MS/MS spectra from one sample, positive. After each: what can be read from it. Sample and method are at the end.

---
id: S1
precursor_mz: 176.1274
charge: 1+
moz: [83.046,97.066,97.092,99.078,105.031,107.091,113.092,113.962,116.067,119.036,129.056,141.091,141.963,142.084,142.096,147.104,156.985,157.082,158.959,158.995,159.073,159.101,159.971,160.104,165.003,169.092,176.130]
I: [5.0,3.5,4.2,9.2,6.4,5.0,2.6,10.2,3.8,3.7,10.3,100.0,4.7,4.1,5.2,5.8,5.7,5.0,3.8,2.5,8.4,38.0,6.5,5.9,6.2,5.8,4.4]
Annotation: The ion is C8H18NO3+. Estimated probability 0.99. Eluted at 1.5 min.
Peak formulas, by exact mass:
  141.091 C8H13O2+
  159.101 C8H15O3+

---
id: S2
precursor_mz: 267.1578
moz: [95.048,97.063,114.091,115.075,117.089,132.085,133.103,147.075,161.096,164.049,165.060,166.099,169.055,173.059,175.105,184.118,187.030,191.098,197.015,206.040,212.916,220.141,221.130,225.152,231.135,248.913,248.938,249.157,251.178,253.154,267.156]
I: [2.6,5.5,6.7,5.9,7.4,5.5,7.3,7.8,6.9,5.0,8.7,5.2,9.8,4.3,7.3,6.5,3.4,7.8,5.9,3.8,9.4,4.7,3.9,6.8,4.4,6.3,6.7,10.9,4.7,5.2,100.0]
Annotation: No confident match or formula. Eluted at 1.5 min.

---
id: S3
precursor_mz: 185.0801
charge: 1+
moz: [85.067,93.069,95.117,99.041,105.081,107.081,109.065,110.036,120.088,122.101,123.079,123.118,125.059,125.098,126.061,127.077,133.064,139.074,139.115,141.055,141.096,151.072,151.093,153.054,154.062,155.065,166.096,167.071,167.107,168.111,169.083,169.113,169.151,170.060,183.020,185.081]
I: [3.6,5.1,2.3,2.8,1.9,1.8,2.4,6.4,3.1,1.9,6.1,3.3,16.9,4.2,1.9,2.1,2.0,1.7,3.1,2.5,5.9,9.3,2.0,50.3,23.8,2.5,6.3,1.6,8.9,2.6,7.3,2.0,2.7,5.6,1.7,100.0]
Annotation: Likely formula C9H12O4 ([M+H]+, ion C9H13O4+). Estimated probability 0.91. Eluted at 2.3 min.
Peak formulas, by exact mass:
  93.069 C7H9+
  109.065 C7H9O+
  110.036 C6H6O2+•
  125.059 C7H9O2+
  141.055 C7H9O3+
  153.054 C8H9O3+
  154.062 C8H10O3+•
  185.081 C9H13O4+ precursor
Chance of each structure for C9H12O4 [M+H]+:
  3,4,5-Trimethoxyphenol, COc1cc(O)cc(OC)c1OC 0.25
  2,4,5-trimethoxyphenol, COc1cc(OC)c(OC)cc1O 0.05
  2,4,6-Trimethoxyphenol, COc1cc(OC)c(O)c(OC)c1 0.05
  2,3,5-trimethoxyphenol, COc1cc(O)c(OC)c(OC)c1 0.05
  none of these 0.60

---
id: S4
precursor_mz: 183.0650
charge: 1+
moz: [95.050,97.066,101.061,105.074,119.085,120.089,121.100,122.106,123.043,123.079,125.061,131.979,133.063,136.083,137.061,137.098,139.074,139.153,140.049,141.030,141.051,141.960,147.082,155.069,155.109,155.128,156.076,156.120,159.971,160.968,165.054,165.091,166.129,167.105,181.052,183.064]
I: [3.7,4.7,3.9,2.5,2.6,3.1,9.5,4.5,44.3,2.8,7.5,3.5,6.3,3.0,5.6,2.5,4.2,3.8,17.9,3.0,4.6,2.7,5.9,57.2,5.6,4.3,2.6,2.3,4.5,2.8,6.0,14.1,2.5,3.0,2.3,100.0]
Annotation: Likely formula C9H10O4 ([M+H]+, ion C9H11O4+). Estimated probability 0.96. Eluted at 2.6 min.
Peak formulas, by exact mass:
  95.050 C6H7O+
  123.043 C7H7O2+
  139.074 C8H11O2+
  155.069 C8H11O3+
  165.054 C9H9O3+
  183.064 C9H11O4+ precursor
Chance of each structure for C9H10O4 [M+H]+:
  Syringaldehyde, COc1cc(C=O)cc(OC)c1O 0.25
  2-hydroxy-4,6-dimethoxybenzaldehyde, COc1cc(O)c(C=O)c(OC)c1 0.07
  2,2-dimethoxycyclohepta-4,6-diene-1,3-dione, COC1(OC)C(=O)C=CC=CC1=O 0.05
  none of these 0.63

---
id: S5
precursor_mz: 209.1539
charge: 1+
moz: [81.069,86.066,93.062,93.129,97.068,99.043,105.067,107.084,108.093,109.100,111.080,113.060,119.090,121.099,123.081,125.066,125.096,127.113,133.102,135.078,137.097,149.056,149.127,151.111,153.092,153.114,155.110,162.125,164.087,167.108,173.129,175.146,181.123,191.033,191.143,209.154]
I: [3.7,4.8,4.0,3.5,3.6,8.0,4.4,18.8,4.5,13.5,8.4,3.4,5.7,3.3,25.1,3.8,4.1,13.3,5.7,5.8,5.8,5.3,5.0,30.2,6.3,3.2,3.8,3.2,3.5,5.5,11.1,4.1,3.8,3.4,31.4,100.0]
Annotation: The ion is C13H21O2+. Estimated probability 1.00. Eluted at 3.0 min.
Peak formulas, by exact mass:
  81.069 C6H9+
  99.043 C5H7O2+
  107.084 C8H11+
  109.100 C8H13+
  111.080 C7H11O+
  113.060 C6H9O2+
  123.081 C8H11O+
  125.096 C8H13O+
  127.113 C8H15O+
  133.102 C10H13+
  137.097 C9H13O+
  151.111 C10H15O+
  153.092 C9H13O2+
  181.123 C11H17O2+
  191.143 C13H19O+
  209.154 C13H21O2+ precursor

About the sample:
Source given for the study: Homo sapiens
Instrument: maXis
Preparation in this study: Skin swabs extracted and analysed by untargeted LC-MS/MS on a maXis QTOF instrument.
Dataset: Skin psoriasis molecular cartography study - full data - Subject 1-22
